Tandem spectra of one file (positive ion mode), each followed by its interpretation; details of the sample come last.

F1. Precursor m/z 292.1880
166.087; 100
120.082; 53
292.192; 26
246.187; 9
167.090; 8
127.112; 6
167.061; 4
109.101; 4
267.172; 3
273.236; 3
Tentative: Phe-C8:0 (C17H25NO3, [M+H]+), CCCCCCCC(=O)NC(Cc1ccccc1)C(=O)O, or a close isomer. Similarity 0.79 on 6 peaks. Retention time: 5.0 min.
Assigned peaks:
109.101 C8H13+
120.082 C8H10N+
127.112 C8H15O+
166.087 C9H12NO2+
246.187 C16H24NO+ (CH2O2 lost)
292.192 C17H26NO3+ (precursor)

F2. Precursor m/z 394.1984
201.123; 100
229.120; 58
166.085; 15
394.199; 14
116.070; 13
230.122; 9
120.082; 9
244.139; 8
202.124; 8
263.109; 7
Likely formula C19H27N3O6 ([M+H]+, ion C19H28N3O6+). Retention time: 2.8 min.
Assigned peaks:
116.070 C5H10NO2+
120.082 C8H10N+
166.085 C9H12NO2+
201.123 C9H17N2O3+
263.109 C18H15O2+
394.199 C19H28N3O6+ (precursor)

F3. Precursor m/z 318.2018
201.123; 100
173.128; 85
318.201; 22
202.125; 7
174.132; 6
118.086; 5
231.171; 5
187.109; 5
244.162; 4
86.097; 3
Likely formula C14H27N3O5 ([M+H]+, ion C14H28N3O5+). Likely class: Carboxylic acids and derivatives. Retention time: 2.1 min.
Assigned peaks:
118.086 C5H12NO2+
173.128 C8H17N2O2+
201.123 C9H17N2O3+
231.171 C11H23N2O3+ (C3H5NO2 lost)
318.201 C14H28N3O5+ (precursor)
Candidates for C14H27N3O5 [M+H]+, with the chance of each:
Ser-Leu-Val, CC(C)CC(NC(=O)C(N)CO)C(=O)NC(C(=O)O)C(C)C: 0.19
Ser-Ile-Val, CCC(C)C(NC(=O)C(N)CO)C(=O)NC(C(=O)O)C(C)C: 0.11
other: 0.70

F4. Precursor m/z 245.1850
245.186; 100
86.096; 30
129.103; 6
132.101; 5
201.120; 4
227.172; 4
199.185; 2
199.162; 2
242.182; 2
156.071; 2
Likely formula C12H24N2O3 ([M+H]+, ion C12H25N2O3+). Likely class: Carboxylic acids and derivatives. Retention time: 1.8 min.
Assigned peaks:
86.096 C5H12N+
129.103 C6H13N2O+
132.101 C6H14NO2+
245.186 C12H25N2O3+ (precursor)
Candidates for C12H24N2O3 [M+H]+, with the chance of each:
Leucylleucine, CC(C)CC(N)C(=O)NC(CC(C)C)C(=O)O: 0.24
H-Leu-Ile-OH, CCC(C)C(NC(=O)C(N)CC(C)C)C(=O)O: 0.06
other: 0.70

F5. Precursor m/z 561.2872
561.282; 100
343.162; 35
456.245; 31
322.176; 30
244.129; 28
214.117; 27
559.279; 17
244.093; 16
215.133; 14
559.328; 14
Likely formula C23H40N6O10 ([M+H]+, ion C23H41N6O10+). Likely class: Carboxylic acids and derivatives. Retention time: 1.7 min.
Assigned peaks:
214.117 C9H16N3O3+
244.093 C9H14N3O5+
244.129 C10H18N3O4+
322.176 C16H24N3O4+
456.245 C20H34N5O7+
561.282 C23H41N6O10+ (precursor)

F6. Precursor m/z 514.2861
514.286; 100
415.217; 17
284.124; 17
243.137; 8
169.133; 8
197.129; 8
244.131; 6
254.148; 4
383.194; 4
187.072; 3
Likely formula C23H39N5O8 ([M+H]+, ion C23H40N5O8+). Retention time: 2.3 min.
Assigned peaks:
169.133 C9H17N2O+
187.072 C7H11N2O4+
197.129 C10H17N2O2+
243.137 C16H19O2+
284.124 C12H18N3O5+
415.217 C18H31N4O7+ (C5H9NO lost)
514.286 C23H40N5O8+ (precursor)

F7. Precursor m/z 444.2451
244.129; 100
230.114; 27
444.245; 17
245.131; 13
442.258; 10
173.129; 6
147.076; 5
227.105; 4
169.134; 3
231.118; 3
Likely formula C19H33N5O7 ([M+H]+, ion C19H34N5O7+). Retention time: 1.6 min.
Assigned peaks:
147.076 C5H11N2O3+
173.129 C8H17N2O2+
230.114 C9H16N3O4+
244.129 C10H18N3O4+
444.245 C19H34N5O7+ (precursor)
Candidates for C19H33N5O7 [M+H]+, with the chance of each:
CCC(C)C(NC(=O)C(N)CO)C(=O)N1CCCC1C(=O)NC(CCC(N)=O)C(=O)O (in silico): 0.09
CC(C)CC(NC(=O)C(N)CO)C(=O)N1CCCC1C(=O)NC(CCC(N)=O)C(=O)O (in silico): 0.06
other: 0.85

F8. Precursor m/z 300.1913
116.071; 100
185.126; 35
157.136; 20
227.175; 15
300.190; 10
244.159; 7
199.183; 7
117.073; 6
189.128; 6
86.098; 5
Likely formula C14H25N3O4 ([M+H]+, ion C14H26N3O4+). Retention time: 1.9 min.
Assigned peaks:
86.098 C5H12N+
116.071 C5H10NO2+
185.126 C9H17N2O2+
189.128 C13H17O+
227.175 C12H23N2O2+ (C2H3NO2 lost)
300.190 C14H26N3O4+ (precursor)
Candidates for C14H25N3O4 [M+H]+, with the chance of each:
Leu-Ala-Pro, CC(C)CC(N)C(=O)NC(C)C(=O)N1CCCC1C(=O)O: 0.06
Ala-Ile-Pro, CCC(C)C(NC(=O)C(C)N)C(=O)N1CCCC1C(=O)O: 0.04
Ile-Ala-Pro, CCC(C)C(N)C(=O)NC(C)C(=O)N1CCCC1C(=O)O: 0.03
other: 0.87

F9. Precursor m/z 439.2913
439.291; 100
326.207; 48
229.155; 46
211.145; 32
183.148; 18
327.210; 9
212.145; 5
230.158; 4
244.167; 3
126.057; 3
Likely formula C22H38N4O5 ([M+H]+, ion C22H39N4O5+). Likely class: Polypeptides. Retention time: 2.8 min.
Assigned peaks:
183.148 C10H19N2O+
211.145 C11H19N2O2+
212.145 C15H18N+
229.155 C11H21N2O3+
326.207 C16H28N3O4+
439.291 C22H39N4O5+ (precursor)
Candidates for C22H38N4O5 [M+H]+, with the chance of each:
CC(C)CC(N)C(=O)N1CCCC1C(=O)N1CCCC1C(=O)NC(CC(C)C)C(=O)O: 0.09
CCC(C)C(N)C(=O)N1CCCC1C(=O)N1CCCC1C(=O)NC(CC(C)C)C(=O)O (in silico): 0.07
CCC(C)C(NC(=O)C1CCCN1C(=O)C1CCCN1C(=O)C(N)CC(C)C)C(=O)O (in silico): 0.04
CCC(C)C(N)C(=O)N1CCCC1C(=O)N1CCCC1C(=O)NC(C(=O)O)C(C)CC (in silico): 0.04
other: 0.76

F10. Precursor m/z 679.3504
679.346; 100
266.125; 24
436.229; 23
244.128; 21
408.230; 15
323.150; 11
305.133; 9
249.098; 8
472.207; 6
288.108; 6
Likely formula C29H46N10O9 ([M+H]+, ion C29H47N10O9+). Likely class: Polypeptides. Retention time: 1.1 min.
Candidates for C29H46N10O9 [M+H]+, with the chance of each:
CC(C)CC(NC(=O)CNC(=O)C(CCC(N)=O)NC(=O)C(N)Cc1cnc[nH]1)C(=O)N1CCCC1C(=O)NC(CCC(N)=O)C(=O)O: 0.46
CCC(C)C(NC(=O)CNC(=O)C(CCC(N)=O)NC(=O)C(N)Cc1cnc[nH]1)C(=O)N1CCCC1C(=O)NC(CCC(N)=O)C(=O)O (in silico): 0.05
other: 0.49

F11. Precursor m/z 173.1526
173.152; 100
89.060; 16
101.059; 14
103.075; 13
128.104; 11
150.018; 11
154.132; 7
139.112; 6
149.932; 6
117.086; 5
Likely formula C10H20O2 ([M+H]+, ion C10H21O2+). Retention time: 5.5 min.
Assigned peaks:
101.059 C5H9O2+ (C5H12 lost)
103.075 C5H11O2+ (C5H10 lost)
139.112 C9H15O+ (CH6O lost)
173.152 C10H21O2+ (precursor)
Candidates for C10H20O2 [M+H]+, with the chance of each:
Methyl nonanoate, CCCCCCCCC(=O)OC: 0.44
Octyl acetate, CCCCCCCCOC(C)=O: 0.15
Capric acid, CCCCCCCCCC(=O)O: 0.12
other: 0.29

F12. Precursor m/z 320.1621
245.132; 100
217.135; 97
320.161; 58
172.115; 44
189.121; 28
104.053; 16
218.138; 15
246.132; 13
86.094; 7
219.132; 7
Likely formula C13H25N3O4S ([M+H]+, ion C13H26N3O4S+). Likely class: Carboxylic acids and derivatives. Retention time: 1.4 min.
Assigned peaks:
104.053 C4H10NS+
172.115 C9H18NS+
189.121 C8H17N2O3+
219.132 C9H19N2O4+
245.132 C11H21N2O2S+ (C2H5NO2 lost)
320.161 C13H26N3O4S+ (precursor)
Candidates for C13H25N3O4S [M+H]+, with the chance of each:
Met-Leu-Gly, CSCCC(N)C(=O)NC(CC(C)C)C(=O)NCC(=O)O: 0.12
Met-Ile-Gly, CCC(C)C(NC(=O)C(N)CCSC)C(=O)NCC(=O)O: 0.11
other: 0.77

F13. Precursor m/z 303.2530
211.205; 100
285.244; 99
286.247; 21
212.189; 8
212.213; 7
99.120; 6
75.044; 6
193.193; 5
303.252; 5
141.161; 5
Level 3: C17H34O4 | [M+H]+ | MG 14:0 or isomer. The spectrum gives chain length, not branching or attachment site. (monoacylglycerol). Retention time: 6.5 min.
Assigned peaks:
75.044 C3H7O2+
193.193 C14H25+
211.205 C14H27O+ (C3H8O3 lost)
285.244 C17H33O3+ (H2O lost)
303.252 C17H35O4+ (precursor)

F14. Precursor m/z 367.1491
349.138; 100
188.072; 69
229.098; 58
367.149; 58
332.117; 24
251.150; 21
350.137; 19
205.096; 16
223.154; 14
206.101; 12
Likely formula C17H22N2O7 ([M+H]+, ion C17H23N2O7+). Retention time: 1.2 min.
Assigned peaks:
188.072 C11H10NO2+
205.096 C11H13N2O2+
206.101 C8H16NO5+
229.098 C13H13N2O2+
349.138 C17H21N2O6+ (H2O lost)
367.149 C17H23N2O7+ (precursor)

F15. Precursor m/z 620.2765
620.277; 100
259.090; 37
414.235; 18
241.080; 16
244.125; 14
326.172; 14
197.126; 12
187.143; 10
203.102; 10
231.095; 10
Likely formula C25H41N5O13 ([M+H]+, ion C25H42N5O13+). Likely class: Polypeptides. Retention time: 1.0 min.
Assigned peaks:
187.143 C9H19N2O2+
203.102 C8H15N2O4+
244.125 C5H18N5O6+
620.277 C25H42N5O13+ (precursor)

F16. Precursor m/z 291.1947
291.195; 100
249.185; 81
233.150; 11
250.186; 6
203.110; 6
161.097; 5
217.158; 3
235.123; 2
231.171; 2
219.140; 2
Ion formula C18H27O3+; adduct and structure open. Retention time: 5.7 min.
Assigned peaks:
161.097 C11H13O+
249.185 C16H25O2+ (C2H2O lost)
291.195 C18H27O3+ (precursor)
Candidates, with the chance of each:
COC(=O)CC(O)c1cc(C(C)(C)C)c(O)c(C(C)(C)C)c1 as [M+H-H2O]+: 0.08
1-(3,5-ditert-butyl-4-hydroxyphenyl)butane-1,3-dione, CC(=O)CC(=O)c1cc(C(C)(C)C)c(O)c(C(C)(C)C)c1 as [M+H]+: 0.05
other: 0.87

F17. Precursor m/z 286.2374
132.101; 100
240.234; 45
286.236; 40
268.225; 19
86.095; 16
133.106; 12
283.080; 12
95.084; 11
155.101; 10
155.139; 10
Likely formula C16H31NO3 ([M+H]+, ion C16H32NO3+). Likely class: Carboxylic acids and derivatives. Retention time: 5.7 min.
Assigned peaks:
86.095 C5H12N+
95.084 C7H11+
132.101 C6H14NO2+
240.234 C15H30NO+ (CH2O2 lost)
268.225 C16H30NO2+ (H2O lost)
286.236 C16H32NO3+ (precursor)

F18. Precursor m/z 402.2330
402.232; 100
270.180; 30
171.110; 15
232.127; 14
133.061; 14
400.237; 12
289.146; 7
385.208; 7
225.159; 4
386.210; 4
Likely formula C17H31N5O6 ([M+H]+, ion C17H32N5O6+). Likely class: Polypeptides. Retention time: 1.5 min.
Assigned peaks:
133.061 C4H9N2O3+
225.159 C12H21N2O2+
232.127 C9H18N3O4+
385.208 C17H29N4O6+ (NH3 lost)
402.232 C17H32N5O6+ (precursor)
Candidates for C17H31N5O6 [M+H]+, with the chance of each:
CCC(C)C(N)C(=O)NCC(=O)NC(C(=O)NC(CC(N)=O)C(=O)O)C(C)C (in silico): 0.07
CC(C)CC(N)C(=O)NCC(=O)NC(C(=O)NC(CC(N)=O)C(=O)O)C(C)C (in silico): 0.05
other: 0.88

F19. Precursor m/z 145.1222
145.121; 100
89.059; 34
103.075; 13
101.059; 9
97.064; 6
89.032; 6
Likely formula C8H16O2 ([M+H]+, ion C8H17O2+). Likely class: Fatty Acyls. Retention time: 4.6 min.
Assigned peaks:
97.064 C6H9O+ (C2H8O lost)
101.059 C5H9O2+ (C3H8 lost)
103.075 C5H11O2+ (C3H6 lost)
145.121 C8H17O2+ (precursor)
Candidates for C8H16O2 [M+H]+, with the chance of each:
Methyl heptanoate, CCCCCCC(=O)OC: 0.29
octanoate, CCCCCCCC(=O)O: 0.26
6-Methylheptanoic acid, CC(C)CCCCC(=O)O: 0.07
Methyl 2-methylhexanoate, CCCCC(C)C(=O)OC: 0.04
other: 0.34

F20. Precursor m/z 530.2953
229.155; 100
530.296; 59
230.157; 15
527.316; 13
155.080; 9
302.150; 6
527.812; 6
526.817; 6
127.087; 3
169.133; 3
Likely formula C27H39N5O6 ([M+H]+, ion C27H40N5O6+). Likely class: Polypeptides. Retention time: 3.3 min.
Assigned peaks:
155.080 C7H11N2O2+
229.155 C11H21N2O3+
302.150 C16H20N3O3+
530.296 C27H40N5O6+ (precursor)
Candidates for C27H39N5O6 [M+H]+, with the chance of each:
CCC(C)C(NC(=O)C1CCCN1C(=O)C(Cc1ccccc1)NC(=O)C1CCCN1C(=O)CN)C(=O)O: 0.45
CC(C)CC(NC(=O)C1CCCN1C(=O)C(Cc1ccccc1)NC(=O)C1CCCN1C(=O)CN)C(=O)O: 0.14
other: 0.41

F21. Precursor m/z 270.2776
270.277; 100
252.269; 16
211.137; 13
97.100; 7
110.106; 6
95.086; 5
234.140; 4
Ion formula C17H36NO+; adduct and structure open. Retention time: 8.2 min.
Assigned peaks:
95.086 C7H11+
97.100 C7H13+
252.269 C17H34N+ (H2O lost)
270.277 C17H36NO+ (precursor)

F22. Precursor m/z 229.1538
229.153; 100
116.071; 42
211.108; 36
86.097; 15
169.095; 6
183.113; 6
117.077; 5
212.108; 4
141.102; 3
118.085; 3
Likely formula C11H20N2O3 ([M+H]+, ion C11H21N2O3+). Retention time: 1.0 min.
Assigned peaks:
86.097 C5H12N+
116.071 C5H10NO2+
118.085 C5H12NO2+
141.102 C7H13N2O+ (C4H8O2 lost)
169.095 C8H13N2O2+ (C3H8O lost)
183.113 C9H15N2O2+ (C2H6O lost)
229.153 C11H21N2O3+ (precursor)

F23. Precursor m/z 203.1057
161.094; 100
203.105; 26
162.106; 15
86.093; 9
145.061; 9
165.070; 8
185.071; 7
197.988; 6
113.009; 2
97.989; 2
Ion formula C13H15O2+; adduct and structure open. Retention time: 5.7 min.
Assigned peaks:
161.094 C11H13O+ (C2H2O lost)
203.105 C13H15O2+ (precursor)

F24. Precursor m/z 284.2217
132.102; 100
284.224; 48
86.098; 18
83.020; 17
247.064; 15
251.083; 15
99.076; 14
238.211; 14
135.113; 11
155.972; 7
Likely formula C16H29NO3 ([M+H]+, ion C16H30NO3+). Likely class: Carboxylic acids and derivatives. Retention time: 5.3 min.
Assigned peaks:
86.098 C5H12N+
132.102 C6H14NO2+
284.224 C16H30NO3+ (precursor)

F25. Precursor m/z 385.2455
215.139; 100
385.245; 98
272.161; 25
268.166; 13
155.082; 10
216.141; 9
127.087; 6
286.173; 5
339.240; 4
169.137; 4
Likely formula C18H32N4O5 ([M+H]+, ion C18H33N4O5+). Likely class: Polypeptides. Retention time: 2.4 min.
Assigned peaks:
127.087 C6H11N2O+
155.082 C7H11N2O2+
215.139 C10H19N2O3+
268.166 C13H22N3O3+
286.173 C13H24N3O4+ (C5H9NO lost)
339.240 C17H31N4O3+ (CH2O2 lost)
385.245 C18H33N4O5+ (precursor)
Candidates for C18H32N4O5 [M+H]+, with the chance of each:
CCC(C)C(N)C(=O)NCC(=O)N1CCCC1C(=O)NC(C(=O)O)C(C)C (in silico): 0.11
CC(C)CC(N)C(=O)NCC(=O)N1CCCC1C(=O)NC(C(=O)O)C(C)C (in silico): 0.11
other: 0.78

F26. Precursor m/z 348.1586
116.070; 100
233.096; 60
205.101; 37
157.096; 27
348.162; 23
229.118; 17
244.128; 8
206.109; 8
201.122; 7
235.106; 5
Likely formula C14H25N3O5S ([M+H]+, ion C14H26N3O5S+). Likely class: Carboxylic acids and derivatives. Retention time: 1.3 min.
Assigned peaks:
116.070 C5H10NO2+
157.096 C7H13N2O2+
201.122 C9H17N2O3+
205.101 C8H17N2O2S+
229.118 C10H17N2O4+
233.096 C9H17N2O3S+
235.106 C12H15N2O3+
244.128 C10H18N3O4+
348.162 C14H26N3O5S+ (precursor)
Candidates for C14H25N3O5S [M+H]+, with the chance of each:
Thr-Met-Pro, CSCCC(NC(=O)C(N)C(C)O)C(=O)N1CCCC1C(=O)O: 0.43
other: 0.57

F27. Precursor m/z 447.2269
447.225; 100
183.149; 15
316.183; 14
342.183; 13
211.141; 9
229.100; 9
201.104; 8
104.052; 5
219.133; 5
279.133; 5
Likely formula C19H34N4O6S ([M+H]+, ion C19H35N4O6S+). Retention time: 2.1 min.
Assigned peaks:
104.052 C4H10NS+
183.149 C10H19N2O+
219.133 C9H19N2O4+
279.133 C14H19N2O4+
447.225 C19H35N4O6S+ (precursor)
Candidates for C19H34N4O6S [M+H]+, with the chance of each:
CSCCC(N)C(=O)N1CCCC1C(=O)NC(CC(C)C)C(=O)NC(CO)C(=O)O (in silico): 0.06
CCC(C)C(NC(=O)C1CCCN1C(=O)C(N)CCSC)C(=O)NC(CO)C(=O)O (in silico): 0.05
other: 0.89

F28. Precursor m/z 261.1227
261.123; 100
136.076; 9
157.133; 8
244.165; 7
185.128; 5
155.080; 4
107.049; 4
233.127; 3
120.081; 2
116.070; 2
cyclo(tyrosyl-prolyl), O=C1NC(Cc2ccc(O)cc2)C(=O)N2CCCC12 or a close isomer (C14H16N2O3, [M+H]+). Retention time: 2.0 min.
Assigned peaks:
107.049 C7H7O+
116.070 C5H10NO2+
120.081 C8H10N+
136.076 C8H10NO+
155.080 C7H11N2O2+
233.127 C13H17N2O2+ (CO lost)
261.123 C14H17N2O3+ (precursor)
Candidates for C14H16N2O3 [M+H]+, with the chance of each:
cyclo(tyrosyl-prolyl), O=C1NC(Cc2ccc(O)cc2)C(=O)N2CCCC12: 0.47
O=C1NC2CCCN(C2=O)C1Cc1ccc(O)cc1: 0.05
other: 0.48

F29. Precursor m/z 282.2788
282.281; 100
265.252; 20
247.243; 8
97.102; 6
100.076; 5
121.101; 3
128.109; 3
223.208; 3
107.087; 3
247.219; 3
Ion formula C18H36NO+; adduct and structure open. Retention time: 7.3 min.
Assigned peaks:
97.102 C7H13+
100.076 C5H10NO+
107.087 C8H11+
121.101 C9H13+
223.208 C15H27O+ (C3H9N lost)
247.243 C18H31+ (H2O + NH3 lost)
265.252 C18H33O+ (NH3 lost)
282.281 C18H36NO+ (precursor)

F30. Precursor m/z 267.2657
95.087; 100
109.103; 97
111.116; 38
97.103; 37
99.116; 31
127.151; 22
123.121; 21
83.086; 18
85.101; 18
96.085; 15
Ion formula C18H35O+; adduct and structure open. Retention time: 7.8 min.
Assigned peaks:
83.086 C6H11+
85.101 C6H13+
95.087 C7H11+
97.103 C7H13+
99.116 C7H15+
109.103 C8H13+
111.116 C8H15+

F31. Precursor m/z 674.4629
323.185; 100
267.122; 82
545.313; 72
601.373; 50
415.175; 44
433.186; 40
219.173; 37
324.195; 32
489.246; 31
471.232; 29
Ion formula C39H64NO8+; adduct and structure open. Likely class: Benzene and substituted derivatives. Retention time: 7.4 min.
Assigned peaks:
219.173 C15H23O+
267.122 C14H19O5+
323.185 C18H27O5+
324.195 C21H26NO2+
433.186 C23H29O8+
489.246 C27H37O8+
545.313 C31H45O8+
601.373 C35H53O8+ (C4H11N lost)

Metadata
Organism: Staphylococcus gallinarum
Acquired on: maXis
Run details: material: bacterial culture supernatant extract; extract: methanol; setting: healthy human skin isolate; medium: Tryptic Soy Broth
Project: Staphylococcus healthy skin isolates
